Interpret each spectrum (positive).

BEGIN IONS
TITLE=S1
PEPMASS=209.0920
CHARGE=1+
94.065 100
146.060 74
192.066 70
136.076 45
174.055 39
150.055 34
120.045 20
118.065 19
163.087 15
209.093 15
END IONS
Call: [M+H]+ of Kynurenine (C10H12N2O3); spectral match. Nc1ccccc1C(=O)CC(N)C(=O)O. RT 60 s.
Peak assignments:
- 94.065 = C6H8N+ from *c1ccccc1N
- 118.065 = C8H8N+
- 120.045 = C7H6NO+ from *C(=O)c1ccccc1N
- 136.076 = C8H10NO+ from *CC(=O)c1ccccc1N
- 146.060 = C9H8NO+
- 150.055 = C8H8NO2+
- 163.087 = C9H11N2O+
- 174.055 = C10H8NO2+
- 192.066 = C10H10NO3+
- 209.093 = C10H13N2O3+ (precursor)

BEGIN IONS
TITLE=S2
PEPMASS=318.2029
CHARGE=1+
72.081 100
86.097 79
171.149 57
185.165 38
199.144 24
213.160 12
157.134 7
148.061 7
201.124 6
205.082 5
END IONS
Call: Likely formula C14H27N3O5 ([M+H]+, ion C14H28N3O5+). Likely class: Polypeptides. Estimated probability 0.96. RT 58 s.
Peak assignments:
- 72.081 = C4H10N+
- 86.097 = C5H12N+
- 148.061 = C5H10NO4+
- 157.134 = C8H17N2O+
- 171.149 = C9H19N2O+
- 185.165 = C10H21N2O+
- 199.144 = C10H19N2O2+
- 201.124 = C9H17N2O3+
- 205.082 = C7H13N2O5+
- 213.160 = C11H21N2O2+

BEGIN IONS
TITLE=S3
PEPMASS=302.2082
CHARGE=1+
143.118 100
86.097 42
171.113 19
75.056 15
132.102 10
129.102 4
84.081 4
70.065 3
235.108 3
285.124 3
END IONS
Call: Likely formula C14H27N3O4 ([M+H]+, ion C14H28N3O4+). Estimated probability 0.98. RT 217 s.
Ranked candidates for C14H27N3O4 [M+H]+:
- Gly-Ile-Ile, CCC(C)C(NC(=O)C(NC(=O)CN)C(C)CC)C(=O)O 17%
- Gly-Leu-Ile, CCC(C)C(NC(=O)C(CC(C)C)NC(=O)CN)C(=O)O 5%
- Gly-Ile-Leu, CCC(C)C(NC(=O)CN)C(=O)NC(CC(C)C)C(=O)O 4%
- something else 74%
Peak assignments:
- 75.056 = C2H7N2O+
- 86.097 = C5H12N+
- 132.102 = C6H14NO2+
- 143.118 = C7H15N2O+
- 171.113 = C8H15N2O2+

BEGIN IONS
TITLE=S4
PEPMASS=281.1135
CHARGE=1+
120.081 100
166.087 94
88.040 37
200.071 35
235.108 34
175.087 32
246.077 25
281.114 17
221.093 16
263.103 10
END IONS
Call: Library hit: Asp-Phe; C13H16N2O5; [M+H]+; NC(CC(=O)O)C(=O)NC(Cc1ccccc1)C(=O)O. RT 91 s.
Peak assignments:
- 88.040 = C3H6NO2+
- 120.081 = C8H10N+ phenylalanine immonium
- 166.087 = C9H12NO2+ from *NC(Cc1ccccc1)C(=O)O
- 175.087 = C10H11N2O+
- 200.071 = C12H10NO2+
- 221.093 = C11H13N2O3+ from *C(N)C(=O)NC(Cc1ccccc1)C(=O)O
- 235.108 = C12H15N2O3+
- 246.077 = C13H12NO4+
- 263.103 = C13H15N2O4+
- 281.114 = C13H17N2O5+ (precursor)

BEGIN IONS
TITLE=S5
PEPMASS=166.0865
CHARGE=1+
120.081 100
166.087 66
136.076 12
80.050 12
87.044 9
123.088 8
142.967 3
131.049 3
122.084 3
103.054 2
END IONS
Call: Ion formula C9H12NO2+; adduct and structure open. Estimated probability 1.00. RT 222 s.
Peak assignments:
- 80.050 = C5H6N+
- 87.044 = C4H7O2+
- 120.081 = C8H10N+
- 136.076 = C8H10NO+
- 166.087 = C9H12NO2+ (precursor)

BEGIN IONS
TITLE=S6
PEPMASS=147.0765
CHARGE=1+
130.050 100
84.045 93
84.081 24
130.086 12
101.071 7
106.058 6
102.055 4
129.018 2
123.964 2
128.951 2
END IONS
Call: [M+H]+ of Glutamine (C5H10N2O3); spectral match. N=C(O)CCC(N)C(=O)O No standard was run, so an isomer is possible. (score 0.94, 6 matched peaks). RT 82 s.
Peak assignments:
- 84.045 = C4H6NO+
- 101.071 = C4H9N2O+
- 102.055 = C4H8NO2+
- 130.050 = C5H8NO3+

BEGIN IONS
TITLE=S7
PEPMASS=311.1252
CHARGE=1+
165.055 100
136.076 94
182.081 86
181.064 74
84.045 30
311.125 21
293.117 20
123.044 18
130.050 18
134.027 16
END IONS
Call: Tentative: Glutamyltyrosine (C14H18N2O6, [M+H]+), NC(CCC(=O)NC(Cc1ccc(O)cc1)C(=O)O)C(=O)O, or a close isomer. RT 83 s.
Peak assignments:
- 84.045 = C4H6NO+
- 123.044 = C7H7O2+
- 130.050 = C5H8NO3+
- 136.076 = C8H10NO+
- 165.055 = C9H9O3+
- 182.081 = C9H12NO3+
- 311.125 = C14H19N2O6+ (precursor)

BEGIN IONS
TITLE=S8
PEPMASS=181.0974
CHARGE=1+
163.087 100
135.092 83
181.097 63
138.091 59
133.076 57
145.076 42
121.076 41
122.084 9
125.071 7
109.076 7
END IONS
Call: Ion formula C9H13N2O2+; adduct and structure open. Estimated probability 0.99. RT 125 s.
Peak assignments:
- 109.076 = C6H9N2+
- 121.076 = C7H9N2+
- 125.071 = C6H9N2O+
- 133.076 = C8H9N2+
- 135.092 = C8H11N2+
- 138.091 = C8H12NO+
- 145.076 = C9H9N2+
- 163.087 = C9H11N2O+
- 181.097 = C9H13N2O2+ (precursor)

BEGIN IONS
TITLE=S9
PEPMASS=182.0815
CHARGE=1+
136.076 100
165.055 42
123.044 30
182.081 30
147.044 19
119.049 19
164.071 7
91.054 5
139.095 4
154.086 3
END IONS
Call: Tyrosine, C9H11NO3, [M+H]+, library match (level 2). SMILES NC(Cc1ccc(O)cc1)C(=O)O. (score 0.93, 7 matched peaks). RT 128 s.
Peak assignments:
- 91.054 = C7H7+
- 119.049 = C8H7O+
- 123.044 = C7H7O2+
- 136.076 = C8H10NO+
- 147.044 = C9H7O2+
- 165.055 = C9H9O3+
- 182.081 = C9H12NO3+ (precursor)

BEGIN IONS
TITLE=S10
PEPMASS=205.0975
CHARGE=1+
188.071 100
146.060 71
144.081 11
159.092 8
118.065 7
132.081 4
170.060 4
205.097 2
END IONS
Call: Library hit: Tryptophan; C11H12N2O2; [M+H]+; NC(Cc1c[nH]c2ccccc12)C(=O)O. Could also be O=C(O)CNCc1c[nH]c2ccccc12. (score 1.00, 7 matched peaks). RT 86 s.
Peak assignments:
- 118.065 = C8H8N+
- 132.081 = C9H10N+
- 144.081 = C10H10N+
- 146.060 = C9H8NO+
- 159.092 = C10H11N2+
- 170.060 = C11H8NO+
- 188.071 = C11H10NO2+
- 205.097 = C11H13N2O2+ (precursor)

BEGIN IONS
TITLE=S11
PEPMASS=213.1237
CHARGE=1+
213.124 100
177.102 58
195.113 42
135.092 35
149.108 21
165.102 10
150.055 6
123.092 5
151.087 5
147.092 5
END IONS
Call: Likely formula C10H16N2O3 ([M+H]+, ion C10H17N2O3+). Estimated probability 0.98. RT 83 s.
Ranked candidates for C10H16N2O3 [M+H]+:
- Cc1cnc(C)c(CC(O)C(O)CO)n1 (in silico) 8%
- 4-(5,6-dimethylpyrazin-2-yl)butane-1,2,3-triol, Cc1ncc(CC(O)C(O)CO)nc1C 7%
- Cc1cnc(CC(O)C(O)CO)c(C)n1 (in silico) 4%
- something else 81%
Peak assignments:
- 123.092 = C7H11N2+
- 135.092 = C8H11N2+
- 147.092 = C9H11N2+
- 149.108 = C9H13N2+
- 150.055 = C8H8NO2+
- 151.087 = C8H11N2O+
- 165.102 = C9H13N2O+
- 177.102 = C10H13N2O+
- 195.113 = C10H15N2O2+
- 213.124 = C10H17N2O3+ (precursor)

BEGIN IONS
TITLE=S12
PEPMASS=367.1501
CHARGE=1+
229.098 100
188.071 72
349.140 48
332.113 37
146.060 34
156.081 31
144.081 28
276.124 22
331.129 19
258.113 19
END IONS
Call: [M+H]+ of C17H22N2O7. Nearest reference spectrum 1-beta-D-Glucopyranosyl-L-tryptophan, NC(Cc1cn(C2OC(CO)C(O)C(O)C2O)c2ccccc12)C(=O)O; the fit is partial, so an isomer is as likely. RT 99 s.
Peak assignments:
- 144.081 = C10H10N+
- 146.060 = C9H8NO+
- 156.081 = C11H10N+
- 188.071 = C11H10NO2+
- 229.098 = C13H13N2O2+
- 258.113 = C15H16NO3+
- 276.124 = C15H18NO4+
- 332.113 = C17H18NO6+

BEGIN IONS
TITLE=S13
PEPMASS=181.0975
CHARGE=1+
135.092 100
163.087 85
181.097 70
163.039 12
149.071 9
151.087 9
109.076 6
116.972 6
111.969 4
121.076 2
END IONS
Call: Ion formula C9H13N2O2+; adduct and structure open. Estimated probability 1.00. RT 222 s.
Peak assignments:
- 109.076 = C6H9N2+
- 135.092 = C8H11N2+
- 149.071 = C8H9N2O+
- 151.087 = C8H11N2O+
- 163.087 = C9H11N2O+
- 181.097 = C9H13N2O2+ (precursor)

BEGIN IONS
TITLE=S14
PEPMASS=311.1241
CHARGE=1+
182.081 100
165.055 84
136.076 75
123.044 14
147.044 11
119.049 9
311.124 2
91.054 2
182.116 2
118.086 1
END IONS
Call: [M+H]+ of Glutamyltyrosine (C14H18N2O6); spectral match. NC(CCC(=O)NC(Cc1ccc(O)cc1)C(=O)O)C(=O)O. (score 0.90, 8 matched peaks). RT 54 s.
Peak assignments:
- 91.054 = C7H7+ benzyl/tropylium
- 119.049 = C8H7O+
- 123.044 = C7H7O2+
- 136.076 = C8H10NO+ tyrosine immonium
- 147.044 = C9H7O2+
- 165.055 = C9H9O3+ from *C(Cc1ccc(O)cc1)C(=O)O
- 182.081 = C9H12NO3+ from *NC(Cc1ccc(O)cc1)C(=O)O
- 311.124 = C14H19N2O6+ (precursor)

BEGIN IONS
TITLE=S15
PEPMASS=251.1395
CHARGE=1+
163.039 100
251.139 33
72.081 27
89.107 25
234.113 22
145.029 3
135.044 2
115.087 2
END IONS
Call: Level 3: C13H18N2O3 | [M+H]+ | Caffeoyl putrescin or isomer | NCCCCNC(=O)C=Cc1ccc(O)c(O)c1. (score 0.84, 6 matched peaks). RT 75 s.
Peak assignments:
- 72.081 = C4H10N+
- 89.107 = C4H13N2+
- 115.087 = C5H11N2O+
- 135.044 = C8H7O2+
- 163.039 = C9H7O3+
- 234.113 = C13H16NO3+
- 251.139 = C13H19N2O3+ (precursor)

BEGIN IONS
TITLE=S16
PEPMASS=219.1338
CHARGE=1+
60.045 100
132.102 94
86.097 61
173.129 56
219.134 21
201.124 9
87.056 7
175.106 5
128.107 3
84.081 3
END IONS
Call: [M+H]+ of Serylleucine (C9H18N2O4); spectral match. CC(C)CC(NC(=O)C(N)CO)C(=O)O A positional isomer or stereoisomer could give the same spectrum. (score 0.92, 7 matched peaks). RT 61 s.
Peak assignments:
- 60.045 = C2H6NO+
- 86.097 = C5H12N+
- 87.056 = C3H7N2O+
- 128.107 = C7H14NO+
- 132.102 = C6H14NO2+
- 173.129 = C8H17N2O2+
- 201.124 = C9H17N2O3+
- 219.134 = C9H19N2O4+ (precursor)

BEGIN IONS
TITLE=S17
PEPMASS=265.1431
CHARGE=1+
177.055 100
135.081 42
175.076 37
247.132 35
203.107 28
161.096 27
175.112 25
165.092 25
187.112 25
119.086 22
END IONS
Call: Ion formula C15H21O4+; adduct and structure open. Estimated probability 1.00. RT 184 s.
Peak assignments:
- 119.086 = C9H11+
- 135.081 = C9H11O+
- 161.096 = C11H13O+
- 165.092 = C10H13O2+
- 175.076 = C11H11O2+
- 175.112 = C12H15O+
- 177.055 = C10H9O3+
- 187.112 = C13H15O+
- 203.107 = C13H15O2+
- 247.132 = C15H19O3+

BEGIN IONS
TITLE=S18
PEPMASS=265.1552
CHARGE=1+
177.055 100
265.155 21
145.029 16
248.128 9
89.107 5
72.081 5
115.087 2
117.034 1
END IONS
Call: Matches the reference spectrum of Feruloylputrescine. Formula C14H20N2O3, ion [M+H]+, structure COc1cc(C=CC(=O)NCCCCN)ccc1O. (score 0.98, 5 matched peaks). RT 134 s.
Peak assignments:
- 72.081 = C4H10N+ from *CCCCN
- 89.107 = C4H13N2+ from *NCCCCN
- 115.087 = C5H11N2O+ from *C(=O)NCCCCN
- 117.034 = C8H5O+
- 145.029 = C9H5O2+
- 177.055 = C10H9O3+ feruloyl acylium
- 248.128 = C14H18NO3+
- 265.155 = C14H21N2O3+ (precursor)

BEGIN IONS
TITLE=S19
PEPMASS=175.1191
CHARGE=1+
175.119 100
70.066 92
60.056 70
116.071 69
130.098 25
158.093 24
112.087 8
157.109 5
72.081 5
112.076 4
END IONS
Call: [M+H]+, C6H14N4O2, N=C(N)NCCCC(N)C(=O)O, Arginine [level 2]. RT 68 s.
Peak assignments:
- 70.066 = C4H8N+
- 72.081 = C4H10N+
- 112.087 = C5H10N3+
- 116.071 = C5H10NO2+ from *CCCC(N)C(=O)O
- 130.098 = C5H12N3O+
- 157.109 = C6H13N4O+
- 158.093 = C6H12N3O2+
- 175.119 = C6H15N4O2+ (precursor)

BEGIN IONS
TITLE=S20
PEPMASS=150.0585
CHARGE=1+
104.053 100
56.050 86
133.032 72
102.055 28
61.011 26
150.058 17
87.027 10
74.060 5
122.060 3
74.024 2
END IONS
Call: Putatively Methionine (C5H11NO2S, [M+H]+): CSCCC(N)C(=O)O. RT 105 s.
Peak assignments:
- 56.050 = C3H6N+
- 61.011 = C2H5S+
- 74.024 = C2H4NO2+
- 74.060 = C3H8NO+
- 87.027 = C4H7S+
- 102.055 = C4H8NO2+
- 104.053 = C4H10NS+
- 133.032 = C5H9O2S+
- 150.058 = C5H12NO2S+ (precursor)

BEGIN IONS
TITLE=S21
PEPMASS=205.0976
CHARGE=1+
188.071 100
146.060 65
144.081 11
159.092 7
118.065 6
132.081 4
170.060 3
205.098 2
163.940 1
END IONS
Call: C11H12N2O2, seen as [M+H]+. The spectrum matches Tryptophan, O=C(O)C(N)Cc1c[nH]c2ccccc12 (MSI level 2). Could also be O=C(O)CNCc1c[nH]c2ccccc12. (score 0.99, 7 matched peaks). RT 107 s.
Peak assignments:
- 118.065 = C8H8N+
- 132.081 = C9H10N+
- 144.081 = C10H10N+
- 146.060 = C9H8NO+
- 159.092 = C10H11N2+
- 170.060 = C11H8NO+
- 188.071 = C11H10NO2+
- 205.098 = C11H13N2O2+ (precursor)

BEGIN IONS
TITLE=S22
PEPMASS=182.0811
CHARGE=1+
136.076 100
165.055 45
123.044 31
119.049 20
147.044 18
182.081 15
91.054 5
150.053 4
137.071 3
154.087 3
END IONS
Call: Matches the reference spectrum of Tyrosine. Formula C9H11NO3, ion [M+H]+, structure NC(Cc1ccc(O)cc1)C(=O)O. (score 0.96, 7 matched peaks). RT 73 s.
Peak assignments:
- 91.054 = C7H7+
- 119.049 = C8H7O+
- 123.044 = C7H7O2+
- 136.076 = C8H10NO+
- 147.044 = C9H7O2+
- 165.055 = C9H9O3+
- 182.081 = C9H12NO3+ (precursor)

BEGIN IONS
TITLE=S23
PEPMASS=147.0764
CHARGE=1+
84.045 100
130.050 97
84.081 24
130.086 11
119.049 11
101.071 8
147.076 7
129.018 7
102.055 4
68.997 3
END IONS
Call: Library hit: Glutamine; C5H10N2O3; [M+H]+; N=C(O)CCC(N)C(=O)O. Stereochemistry is not determined. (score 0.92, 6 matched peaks). RT 56 s.
Peak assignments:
- 84.045 = C4H6NO+
- 101.071 = C4H9N2O+
- 102.055 = C4H8NO2+
- 130.050 = C5H8NO3+
- 147.076 = C5H11N2O3+ (precursor)

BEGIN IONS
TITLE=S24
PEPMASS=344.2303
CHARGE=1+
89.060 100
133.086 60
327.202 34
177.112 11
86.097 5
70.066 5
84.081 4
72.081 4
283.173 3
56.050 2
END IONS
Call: [M+NH4]+ of C14H30O8: heptaethylene glycol, OCCOCCOCCOCCOCCOCCOCCO. Likely class: Organooxygen compounds. Estimated probability 0.94. RT 213 s.
Ranked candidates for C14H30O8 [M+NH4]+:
- heptaethylene glycol, OCCOCCOCCOCCOCCOCCOCCO 94%
- something else 6%
Peak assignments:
- 89.060 = C4H9O2+ from *CCOCCO
- 133.086 = C6H13O3+ from *CCOCCOCCO
- 177.112 = C8H17O4+ from *CCOCCOCCOCCO
- 327.202 = C14H31O8+

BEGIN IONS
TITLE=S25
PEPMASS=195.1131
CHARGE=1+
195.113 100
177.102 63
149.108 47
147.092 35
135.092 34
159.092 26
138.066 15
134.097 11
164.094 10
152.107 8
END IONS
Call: Likely formula C10H14N2O2 ([M+H]+, ion C10H15N2O2+). Estimated probability 0.94. RT 197 s.
Ranked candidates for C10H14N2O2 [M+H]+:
- 4-(5,6-dimethylpyrazin-2-yl)but-3-ene-1,2-diol, Cc1ncc(C=CC(O)CO)nc1C 7%
- Cc1cnc(C=CC(O)CO)c(C)n1 (in silico) 4%
- something else 89%
Peak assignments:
- 134.097 = C9H12N+
- 135.092 = C8H11N2+
- 147.092 = C9H11N2+
- 149.108 = C9H13N2+
- 152.107 = C9H14NO+
- 159.092 = C10H11N2+
- 164.094 = C9H12N2O+•
- 177.102 = C10H13N2O+
- 195.113 = C10H15N2O2+ (precursor)

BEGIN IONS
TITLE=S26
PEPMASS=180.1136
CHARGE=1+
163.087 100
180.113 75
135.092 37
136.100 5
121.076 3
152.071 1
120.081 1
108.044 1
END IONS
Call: Ion formula C9H14N3O+; adduct and structure open. Estimated probability 0.99. RT 114 s.
Peak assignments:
- 135.092 = C8H11N2+
- 163.087 = C9H11N2O+
- 180.113 = C9H14N3O+ (precursor)

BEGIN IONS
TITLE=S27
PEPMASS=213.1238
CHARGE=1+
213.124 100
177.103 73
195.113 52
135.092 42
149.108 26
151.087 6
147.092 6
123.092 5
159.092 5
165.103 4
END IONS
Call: Likely formula C10H16N2O3 ([M+H]+, ion C10H17N2O3+). Estimated probability 0.99. RT 107 s.
Ranked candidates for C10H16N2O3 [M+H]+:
- Cc1cnc(C)c(CC(O)C(O)CO)n1 (in silico) 8%
- 4-(5,6-dimethylpyrazin-2-yl)butane-1,2,3-triol, Cc1ncc(CC(O)C(O)CO)nc1C 7%
- Cc1cnc(CC(O)C(O)CO)c(C)n1 (in silico) 4%
- something else 81%
Peak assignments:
- 123.092 = C7H11N2+
- 135.092 = C8H11N2+
- 147.092 = C9H11N2+
- 149.108 = C9H13N2+
- 151.087 = C8H11N2O+
- 159.092 = C10H11N2+
- 165.103 = C9H13N2O+
- 177.103 = C10H13N2O+
- 195.113 = C10H15N2O2+
- 213.124 = C10H17N2O3+ (precursor)

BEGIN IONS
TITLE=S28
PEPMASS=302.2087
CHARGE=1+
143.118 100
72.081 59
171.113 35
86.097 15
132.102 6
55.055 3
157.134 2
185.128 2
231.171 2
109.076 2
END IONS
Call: Likely formula C14H27N3O4 ([M+H]+, ion C14H28N3O4+). Estimated probability 1.00. RT 116 s.
Ranked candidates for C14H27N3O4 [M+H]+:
- Ala-Val-Ile, CCC(C)C(NC(=O)C(NC(=O)C(C)N)C(C)C)C(=O)O 18%
- Ala-Val-Leu, CC(C)CC(NC(=O)C(NC(=O)C(C)N)C(C)C)C(=O)O 12%
- something else 70%
Peak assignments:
- 72.081 = C4H10N+
- 86.097 = C5H12N+
- 132.102 = C6H14NO2+
- 143.118 = C7H15N2O+
- 171.113 = C8H15N2O2+

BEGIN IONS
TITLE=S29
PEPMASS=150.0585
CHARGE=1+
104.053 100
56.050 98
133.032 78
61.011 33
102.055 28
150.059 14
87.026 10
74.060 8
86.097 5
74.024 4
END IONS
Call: Level 2: Methionine | C5H11NO2S | [M+H]+ | NC(CCSC)C(=O)O. RT 52 s.
Peak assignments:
- 56.050 = C3H6N+
- 61.011 = C2H5S+
- 74.024 = C2H4NO2+
- 74.060 = C3H8NO+
- 87.026 = C4H7S+
- 102.055 = C4H8NO2+
- 104.053 = C4H10NS+
- 133.032 = C5H9O2S+
- 150.059 = C5H12NO2S+ (precursor)

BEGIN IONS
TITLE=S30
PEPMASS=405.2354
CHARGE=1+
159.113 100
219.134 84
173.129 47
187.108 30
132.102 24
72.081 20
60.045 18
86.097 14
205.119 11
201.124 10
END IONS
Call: Likely formula C17H32N4O7 ([M+H]+, ion C17H33N4O7+). Likely class: Polypeptides. Estimated probability 0.98. RT 178 s.
Ranked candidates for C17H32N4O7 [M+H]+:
- CC(C)CC(NC(=O)C(CO)NC(=O)C(NC(=O)C(N)CO)C(C)C)C(=O)O (in silico) 16%
- CCC(C)C(NC(=O)C(CO)NC(=O)C(NC(=O)C(N)CO)C(C)C)C(=O)O (in silico) 6%
- something else 78%
Peak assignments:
- 60.045 = C2H6NO+
- 72.081 = C4H10N+
- 86.097 = C5H12N+
- 132.102 = C6H14NO2+
- 159.113 = C7H15N2O2+
- 173.129 = C8H17N2O2+
- 187.108 = C8H15N2O3+
- 201.124 = C9H17N2O3+
- 205.119 = C8H17N2O4+
- 219.134 = C9H19N2O4+

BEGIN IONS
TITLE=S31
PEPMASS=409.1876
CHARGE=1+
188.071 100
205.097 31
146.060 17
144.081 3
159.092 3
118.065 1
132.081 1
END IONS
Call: Ion formula C22H25N4O4+; adduct and structure open. Estimated probability 0.99. RT 89 s.
Ranked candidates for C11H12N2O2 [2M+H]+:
- Tryptophan, NC(Cc1c[nH]c2ccccc12)C(=O)O 30%
- something else 70%
Peak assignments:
- 146.060 = C9H8NO+
- 188.071 = C11H10NO2+
- 205.097 = C11H13N2O2+

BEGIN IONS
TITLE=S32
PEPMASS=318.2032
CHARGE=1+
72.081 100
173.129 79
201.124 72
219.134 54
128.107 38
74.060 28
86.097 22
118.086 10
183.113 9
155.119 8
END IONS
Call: Likely formula C14H27N3O5 ([M+H]+, ion C14H28N3O5+). Estimated probability 1.00. RT 84 s.
Ranked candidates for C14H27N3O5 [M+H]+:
- Val-Thr-Val, CC(C)C(N)C(=O)NC(C(=O)NC(C(=O)O)C(C)C)C(C)O 49%
- something else 51%
Peak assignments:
- 72.081 = C4H10N+
- 74.060 = C3H8NO+
- 86.097 = C5H12N+
- 118.086 = C5H12NO2+
- 128.107 = C7H14NO+
- 155.119 = C8H15N2O+
- 173.129 = C8H17N2O2+
- 183.113 = C9H15N2O2+
- 201.124 = C9H17N2O3+
- 219.134 = C9H19N2O4+

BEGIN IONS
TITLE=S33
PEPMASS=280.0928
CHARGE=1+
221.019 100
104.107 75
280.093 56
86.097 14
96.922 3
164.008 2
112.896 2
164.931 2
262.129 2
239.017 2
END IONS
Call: [M+Na]+ of C8H20NO6P: Glycero-3-phosphocholine, C[N+](C)(C)CCOP(=O)([O-])OCC(O)CO. Likely class: Glycerophospholipids. Estimated probability 0.98. RT 38 s.
Ranked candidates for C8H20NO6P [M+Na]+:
- Glycero-3-phosphocholine, C[N+](C)(C)CCOP(=O)([O-])OCC(O)CO 98%
- something else 2%
Peak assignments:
- 86.097 = C5H12N+
- 104.107 = C5H14NO+ choline
- 221.019 = C5H11NaO6P+ from *CCOP(=O)([O-])OCC(O)CO
- 280.093 = C8H20NNaO6P+ (precursor)

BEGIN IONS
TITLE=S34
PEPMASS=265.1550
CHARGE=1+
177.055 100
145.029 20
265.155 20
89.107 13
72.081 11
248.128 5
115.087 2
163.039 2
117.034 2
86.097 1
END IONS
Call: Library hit: Feruloylputrescine; C14H20N2O3; [M+H]+; COc1cc(C=CC(=O)NCCCCN)ccc1O. Regioisomers cannot be ruled out by MS2. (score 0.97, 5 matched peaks). RT 81 s.
Peak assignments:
- 72.081 = C4H10N+ from *CCCCN
- 89.107 = C4H13N2+ from *NCCCCN
- 115.087 = C5H11N2O+ from *C(=O)NCCCCN
- 117.034 = C8H5O+
- 145.029 = C9H5O2+
- 177.055 = C10H9O3+ feruloyl acylium
- 248.128 = C14H18NO3+
- 265.155 = C14H21N2O3+ (precursor)

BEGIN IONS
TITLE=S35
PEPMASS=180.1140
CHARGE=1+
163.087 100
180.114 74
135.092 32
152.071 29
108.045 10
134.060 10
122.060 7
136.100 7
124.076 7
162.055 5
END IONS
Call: Ion formula C9H14N3O+; adduct and structure open. Estimated probability 0.99. RT 172 s.
Peak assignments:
- 108.045 = C6H6NO+
- 122.060 = C7H8NO+
- 124.076 = C7H10NO+
- 134.060 = C8H8NO+
- 135.092 = C8H11N2+
- 163.087 = C9H11N2O+
- 180.114 = C9H14N3O+ (precursor)

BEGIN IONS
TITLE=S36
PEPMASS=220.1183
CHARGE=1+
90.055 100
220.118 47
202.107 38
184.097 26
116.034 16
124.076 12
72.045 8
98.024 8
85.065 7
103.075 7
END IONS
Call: pantothenic acid, C9H17NO5, [M+H]+, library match (level 2). SMILES CC(C)(CO)C(O)C(=O)NCCC(=O)O. RT 81 s.
Peak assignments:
- 72.045 = C3H6NO+
- 85.065 = C5H9O+
- 90.055 = C3H8NO2+
- 98.024 = C4H4NO2+
- 103.075 = C5H11O2+ from *C(O)C(C)(C)CO
- 116.034 = C4H6NO3+ from *C(=O)NCCC(=O)O
- 124.076 = C7H10NO+
- 184.097 = C9H14NO3+
- 202.107 = C9H16NO4+
- 220.118 = C9H18NO5+ (precursor)

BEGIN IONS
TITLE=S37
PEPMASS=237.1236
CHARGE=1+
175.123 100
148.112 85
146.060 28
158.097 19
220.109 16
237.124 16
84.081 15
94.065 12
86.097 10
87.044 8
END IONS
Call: Ion formula C12H17N2O3+; adduct and structure open. Estimated probability 1.00. RT 88 s.
Peak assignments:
- 84.081 = C5H10N+
- 86.097 = C5H12N+
- 87.044 = C4H7O2+
- 94.065 = C6H8N+
- 146.060 = C9H8NO+
- 148.112 = C10H14N+
- 158.097 = C11H12N+
- 175.123 = C11H15N2+
- 237.124 = C12H17N2O3+ (precursor)

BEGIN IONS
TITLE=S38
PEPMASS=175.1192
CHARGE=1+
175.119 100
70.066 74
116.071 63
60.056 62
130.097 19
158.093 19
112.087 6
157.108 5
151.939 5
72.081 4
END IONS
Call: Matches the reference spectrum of Arginine. Formula C6H14N4O2, ion [M+H]+, structure N=C(N)NCCCC(N)C(=O)O. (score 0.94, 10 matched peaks). RT 149 s.
Peak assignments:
- 70.066 = C4H8N+
- 72.081 = C4H10N+
- 112.087 = C5H10N3+
- 116.071 = C5H10NO2+ from *CCCC(N)C(=O)O
- 130.097 = C5H12N3O+
- 157.108 = C6H13N4O+
- 158.093 = C6H12N3O2+
- 175.119 = C6H15N4O2+ (precursor)

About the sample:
Instrument: Q Exactive
Study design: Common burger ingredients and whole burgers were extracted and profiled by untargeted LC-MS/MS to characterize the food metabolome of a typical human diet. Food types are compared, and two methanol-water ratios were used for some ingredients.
Extract: methanol-water 1:1
Method: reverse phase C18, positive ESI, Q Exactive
Material: Fries
Study: Burger ingredients common human diet
Keywords: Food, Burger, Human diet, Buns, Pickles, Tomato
